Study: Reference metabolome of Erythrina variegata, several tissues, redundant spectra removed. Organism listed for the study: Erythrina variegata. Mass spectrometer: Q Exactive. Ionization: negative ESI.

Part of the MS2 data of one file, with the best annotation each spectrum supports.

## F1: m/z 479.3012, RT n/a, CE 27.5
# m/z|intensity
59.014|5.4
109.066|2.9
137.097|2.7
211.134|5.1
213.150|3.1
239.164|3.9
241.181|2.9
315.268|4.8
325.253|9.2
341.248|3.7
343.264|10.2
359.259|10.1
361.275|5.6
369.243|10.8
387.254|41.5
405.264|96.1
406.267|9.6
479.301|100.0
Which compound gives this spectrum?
Assigned ions: 405.264 C24H37O5-, 387.254 C24H35O4-, 369.243 C24H33O3-, 359.259 C23H35O3-, 343.264 C23H35O2-, 325.253 C23H33O-. Ion formula C27H43O7-; adduct and structure open. Class: Steroids and steroid derivatives.

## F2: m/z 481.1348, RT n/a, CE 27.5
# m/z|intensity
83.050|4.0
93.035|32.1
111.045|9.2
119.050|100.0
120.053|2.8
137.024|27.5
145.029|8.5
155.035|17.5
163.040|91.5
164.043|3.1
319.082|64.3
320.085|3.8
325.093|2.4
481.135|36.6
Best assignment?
Assigned ions: 319.082 C16H15O7-, 163.040 C9H7O3-, 119.050 C8H7O-. Likely formula C22H26O12 ([M-H]-, ion C22H25O12-).

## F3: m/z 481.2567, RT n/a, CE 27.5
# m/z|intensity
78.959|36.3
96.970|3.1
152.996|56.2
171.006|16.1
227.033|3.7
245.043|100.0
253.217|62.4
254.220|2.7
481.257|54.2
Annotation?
Main product ions: 253.217 C16H29O2-, 245.043 C6H14O8P-, 152.996 C3H6O5P-. Lipid: LPG 16:1 (C22H43O9P, [M-H]-).

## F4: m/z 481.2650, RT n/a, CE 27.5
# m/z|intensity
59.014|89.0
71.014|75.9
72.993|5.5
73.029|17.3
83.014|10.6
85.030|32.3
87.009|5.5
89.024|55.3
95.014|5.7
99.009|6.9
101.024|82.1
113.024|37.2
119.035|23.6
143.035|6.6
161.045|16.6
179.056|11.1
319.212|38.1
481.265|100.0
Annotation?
Fragments: 101.024 C4H5O3-, 89.024 C3H5O3-, 71.014 C3H3O2-, 59.014 C2H3O2-. Likely formula C22H42O11 ([M-H]-, ion C22H41O11-). Class: Fatty Acyls.

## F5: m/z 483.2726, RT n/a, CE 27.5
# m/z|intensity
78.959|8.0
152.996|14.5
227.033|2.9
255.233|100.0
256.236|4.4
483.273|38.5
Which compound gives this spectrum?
Main product ions: 255.233 C16H31O2-, 152.996 C3H6O5P-, 78.959 O3P-. Lipid: LPG 16:0 (C22H45O9P, [M-H]-).

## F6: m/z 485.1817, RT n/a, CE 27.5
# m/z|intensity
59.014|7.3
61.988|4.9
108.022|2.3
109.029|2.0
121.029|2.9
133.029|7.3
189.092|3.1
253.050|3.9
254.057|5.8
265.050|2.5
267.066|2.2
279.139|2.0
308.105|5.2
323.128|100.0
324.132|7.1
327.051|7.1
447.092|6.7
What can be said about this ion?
Assigned ions: 327.051 C17H11O7-, 323.128 C20H19O4-, 133.029 C8H5O2-, 59.014 C2H3O2-. Likely formula C26H30O9 ([M-H]-, ion C26H29O9-). Class: Isoflavonoids.

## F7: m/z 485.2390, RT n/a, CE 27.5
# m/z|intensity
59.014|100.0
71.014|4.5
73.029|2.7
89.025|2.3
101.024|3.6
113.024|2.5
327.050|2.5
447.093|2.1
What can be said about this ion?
Main product ions: 71.014 C3H3O2-, 59.014 C2H3O2-. Tentative composition C24H37O10-. Class: Prenol lipids.

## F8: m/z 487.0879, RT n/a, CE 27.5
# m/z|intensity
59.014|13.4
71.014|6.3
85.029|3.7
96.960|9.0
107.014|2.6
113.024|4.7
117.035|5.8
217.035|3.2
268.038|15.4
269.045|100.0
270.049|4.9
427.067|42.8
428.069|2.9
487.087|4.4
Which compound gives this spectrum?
Fragments: 427.067 C21H15O10-, 269.045 C15H9O5-, 71.014 C3H3O2-, 59.014 C2H3O2-. Ion formula C23H19O12-; adduct and structure open. Class: Flavonoids.

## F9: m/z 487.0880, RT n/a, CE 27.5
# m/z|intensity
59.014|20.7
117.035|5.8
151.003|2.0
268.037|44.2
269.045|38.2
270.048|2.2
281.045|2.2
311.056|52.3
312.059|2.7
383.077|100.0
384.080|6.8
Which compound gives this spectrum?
Likely formula C23H20O12 ([M-H]-, ion C23H19O12-). Class: Flavonoids.

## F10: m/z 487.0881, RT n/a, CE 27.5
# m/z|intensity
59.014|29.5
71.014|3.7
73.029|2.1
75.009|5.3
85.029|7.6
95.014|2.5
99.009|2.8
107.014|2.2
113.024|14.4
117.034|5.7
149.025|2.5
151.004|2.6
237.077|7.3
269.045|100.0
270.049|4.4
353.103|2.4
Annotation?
Assigned ions: 269.045 C15H9O5-, 113.024 C5H5O3-, 85.029 C4H5O2-, 59.014 C2H3O2-. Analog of apigenin-7-O-glucuronide (O=C(O)C1OC(Oc2cc(O)c3c(=O)cc(-c4ccc(O)cc4)oc3c2)C(O)C(O)C1O); mass difference +42.0106, +C2H2O. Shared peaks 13, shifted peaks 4. Likely C23H20O12, observed as [M-H]-. Suggests an acetyl group added. The scaffold is a hypothesis.

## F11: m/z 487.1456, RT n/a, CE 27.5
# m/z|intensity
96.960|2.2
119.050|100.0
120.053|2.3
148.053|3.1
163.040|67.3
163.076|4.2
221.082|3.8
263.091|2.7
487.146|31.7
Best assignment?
Main product ions: 163.076 C10H11O2-, 163.040 C9H7O3-, 119.050 C8H7O-. Likely formula C21H28O13 ([M-H]-, ion C21H27O13-). Class: Organooxygen compounds.

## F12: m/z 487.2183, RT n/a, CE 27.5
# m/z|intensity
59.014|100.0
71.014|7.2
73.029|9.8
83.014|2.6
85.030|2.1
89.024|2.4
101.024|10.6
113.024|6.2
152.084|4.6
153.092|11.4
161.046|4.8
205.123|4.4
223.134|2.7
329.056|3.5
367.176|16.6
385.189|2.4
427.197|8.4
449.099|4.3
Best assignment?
Fragments: 367.176 C19H27O7-, 153.092 C9H13O2-, 59.014 C2H3O2-. Ion formula C23H35O11-; adduct and structure open.

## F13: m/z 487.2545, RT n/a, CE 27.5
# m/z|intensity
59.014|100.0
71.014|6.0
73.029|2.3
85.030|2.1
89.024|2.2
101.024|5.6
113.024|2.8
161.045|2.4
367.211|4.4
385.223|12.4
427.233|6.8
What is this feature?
Main product ions: 427.233 C22H35O8-, 385.223 C20H33O7-, 59.014 C2H3O2-. Tentative composition C24H39O10-.

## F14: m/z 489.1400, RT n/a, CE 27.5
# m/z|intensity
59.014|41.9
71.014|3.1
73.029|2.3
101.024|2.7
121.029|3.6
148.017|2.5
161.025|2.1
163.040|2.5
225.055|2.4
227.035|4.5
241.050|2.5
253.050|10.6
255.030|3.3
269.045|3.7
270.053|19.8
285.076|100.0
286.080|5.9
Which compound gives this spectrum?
Main product ions: 285.076 C16H13O5-, 253.050 C15H9O4-, 227.035 C13H7O4-, 59.014 C2H3O2-. Likely formula C24H26O11 ([M-H]-, ion C24H25O11-). Class: Isoflavonoids.

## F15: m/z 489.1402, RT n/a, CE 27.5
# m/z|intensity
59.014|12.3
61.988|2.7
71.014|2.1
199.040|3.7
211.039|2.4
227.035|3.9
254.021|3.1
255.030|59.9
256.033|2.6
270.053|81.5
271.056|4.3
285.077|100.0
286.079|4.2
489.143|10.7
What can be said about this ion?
Assigned ions: 285.077 C16H13O5-, 59.014 C2H3O2-. Likely formula C24H26O11 ([M-H]-, ion C24H25O11-). Class: Isoflavonoids.

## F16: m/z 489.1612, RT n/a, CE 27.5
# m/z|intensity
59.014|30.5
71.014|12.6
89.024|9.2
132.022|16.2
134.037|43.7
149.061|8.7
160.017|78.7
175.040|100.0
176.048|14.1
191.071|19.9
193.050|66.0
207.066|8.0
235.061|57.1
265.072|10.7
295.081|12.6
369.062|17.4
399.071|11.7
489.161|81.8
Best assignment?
Assigned ions: 193.050 C10H9O4-, 175.040 C10H7O3-. Likely formula C21H30O13 ([M-H]-, ion C21H29O13-). Class: Fatty Acyls.
Chance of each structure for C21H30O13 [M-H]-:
- COc1cc(C=CC(=O)OCC2OC(OCC(O)C(O)C(O)CO)C(O)C(O)C2O)ccc1O (in silico): 0.11
- none of these: 0.89

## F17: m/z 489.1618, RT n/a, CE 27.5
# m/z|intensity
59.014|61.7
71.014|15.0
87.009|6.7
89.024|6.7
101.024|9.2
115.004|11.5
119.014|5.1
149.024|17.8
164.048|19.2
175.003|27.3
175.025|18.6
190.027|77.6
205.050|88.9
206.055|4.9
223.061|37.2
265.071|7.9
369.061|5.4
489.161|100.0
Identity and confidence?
Fragment formulas: 223.061 C11H11O5-, 205.050 C11H9O4-, 175.025 C6H7O6-, 59.014 C2H3O2-. Ion formula C21H29O13-; adduct and structure open. Class: Fatty Acyls.

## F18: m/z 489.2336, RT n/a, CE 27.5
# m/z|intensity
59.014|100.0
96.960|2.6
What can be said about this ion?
Ion formula C23H37O11-; adduct and structure open.

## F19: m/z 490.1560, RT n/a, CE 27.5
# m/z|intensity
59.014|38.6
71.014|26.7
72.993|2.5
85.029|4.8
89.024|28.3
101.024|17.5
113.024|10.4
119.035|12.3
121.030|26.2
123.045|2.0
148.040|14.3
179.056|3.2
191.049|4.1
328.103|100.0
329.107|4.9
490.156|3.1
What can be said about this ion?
Fragment formulas: 328.103 C14H18NO8-, 89.024 C3H5O3-, 71.014 C3H3O2-, 59.014 C2H3O2-. Tentative composition C20H28NO13-.

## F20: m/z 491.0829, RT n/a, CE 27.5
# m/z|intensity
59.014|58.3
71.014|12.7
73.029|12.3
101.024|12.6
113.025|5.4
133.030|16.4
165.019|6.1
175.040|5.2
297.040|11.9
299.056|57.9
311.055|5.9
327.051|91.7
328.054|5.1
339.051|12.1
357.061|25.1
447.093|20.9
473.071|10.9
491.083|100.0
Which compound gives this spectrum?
Likely formula C22H20O13 ([M-H]-, ion C22H19O13-).
Chance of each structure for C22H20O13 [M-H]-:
- Carminic acid, Cc1c(C(=O)O)c(O)cc2c1C(=O)c1c(O)c(C3OC(CO)C(O)C(O)C3O)c(O)c(O)c1C2=O: 0.14
- none of these: 0.86

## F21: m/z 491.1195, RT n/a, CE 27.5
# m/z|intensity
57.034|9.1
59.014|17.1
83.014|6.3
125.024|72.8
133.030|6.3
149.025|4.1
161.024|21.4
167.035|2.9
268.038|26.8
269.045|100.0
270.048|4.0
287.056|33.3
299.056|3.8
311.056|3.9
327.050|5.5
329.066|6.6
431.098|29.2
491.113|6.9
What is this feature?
Fragments: 269.045 C15H9O5-, 125.024 C6H5O3-. Ion formula C23H23O12-; adduct and structure open.

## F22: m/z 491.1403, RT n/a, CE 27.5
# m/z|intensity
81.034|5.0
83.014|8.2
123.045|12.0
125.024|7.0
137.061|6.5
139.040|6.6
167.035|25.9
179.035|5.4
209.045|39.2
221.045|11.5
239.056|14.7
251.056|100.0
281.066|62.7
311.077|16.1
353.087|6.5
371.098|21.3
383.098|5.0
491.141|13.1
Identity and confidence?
Fragment formulas: 371.098 C16H19O10-, 311.077 C14H15O8-, 281.066 C13H13O7-, 251.056 C12H11O6-, 209.045 C10H9O5-, 167.035 C8H7O4-. Ion formula C20H27O14-; adduct and structure open. Class: Organooxygen compounds.

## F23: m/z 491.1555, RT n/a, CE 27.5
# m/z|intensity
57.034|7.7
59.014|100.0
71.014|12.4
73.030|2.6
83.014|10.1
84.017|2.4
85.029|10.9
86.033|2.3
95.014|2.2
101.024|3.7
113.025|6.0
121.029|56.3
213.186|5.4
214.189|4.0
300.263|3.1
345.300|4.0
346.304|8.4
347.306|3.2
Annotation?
Peaks explained: 121.029 C7H5O2-, 85.029 C4H5O2-, 71.014 C3H3O2-, 59.014 C2H3O2-. Ion formula C24H27O11-; adduct and structure open.

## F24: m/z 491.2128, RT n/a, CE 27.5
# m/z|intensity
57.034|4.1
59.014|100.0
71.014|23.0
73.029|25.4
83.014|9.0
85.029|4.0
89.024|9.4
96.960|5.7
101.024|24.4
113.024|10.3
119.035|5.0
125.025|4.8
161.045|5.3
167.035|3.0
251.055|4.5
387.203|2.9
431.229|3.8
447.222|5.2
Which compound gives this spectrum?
Fragment formulas: 101.024 C4H5O3-, 73.029 C3H5O2-, 71.014 C3H3O2-, 59.014 C2H3O2-. Likely formula C22H36O12 ([M-H]-, ion C22H35O12-). Class: Prenol lipids.

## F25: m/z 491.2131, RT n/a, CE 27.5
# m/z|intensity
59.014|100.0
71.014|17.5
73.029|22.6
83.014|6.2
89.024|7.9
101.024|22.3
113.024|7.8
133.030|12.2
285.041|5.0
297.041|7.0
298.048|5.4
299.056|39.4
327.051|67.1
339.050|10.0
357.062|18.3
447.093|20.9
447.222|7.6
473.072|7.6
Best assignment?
Main product ions: 133.030 C8H5O2-, 101.024 C4H5O3-, 89.024 C3H5O3-, 73.029 C3H5O2-, 71.014 C3H3O2-, 59.014 C2H3O2-. Ion formula C22H35O12-; adduct and structure open.

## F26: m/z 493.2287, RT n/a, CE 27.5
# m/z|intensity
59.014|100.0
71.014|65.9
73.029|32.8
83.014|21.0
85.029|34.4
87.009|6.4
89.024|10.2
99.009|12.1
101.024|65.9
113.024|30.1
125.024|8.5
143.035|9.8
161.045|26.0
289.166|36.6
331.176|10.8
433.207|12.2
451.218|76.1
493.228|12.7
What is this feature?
Assigned ions: 451.218 C20H35O11-, 71.014 C3H3O2-, 59.014 C2H3O2-. Ion formula C22H37O12-; adduct and structure open. Class: Prenol lipids.

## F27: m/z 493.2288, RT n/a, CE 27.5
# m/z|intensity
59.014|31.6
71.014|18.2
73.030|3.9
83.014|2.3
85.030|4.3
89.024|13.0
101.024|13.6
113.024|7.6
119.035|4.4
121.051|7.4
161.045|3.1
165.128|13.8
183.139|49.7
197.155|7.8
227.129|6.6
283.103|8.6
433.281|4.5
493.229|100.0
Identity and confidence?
Fragments: 183.139 C11H19O2-, 71.014 C3H3O2-, 59.014 C2H3O2-. Likely formula C22H38O12 ([M-H]-, ion C22H37O12-).

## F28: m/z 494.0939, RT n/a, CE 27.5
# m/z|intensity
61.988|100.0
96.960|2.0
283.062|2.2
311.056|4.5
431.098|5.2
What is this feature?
Precursor ion composition C21H20NO13-; no structure assigned.

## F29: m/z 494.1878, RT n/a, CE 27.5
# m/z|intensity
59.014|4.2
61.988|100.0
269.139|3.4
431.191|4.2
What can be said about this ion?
Level 4: C20H32NO13-.
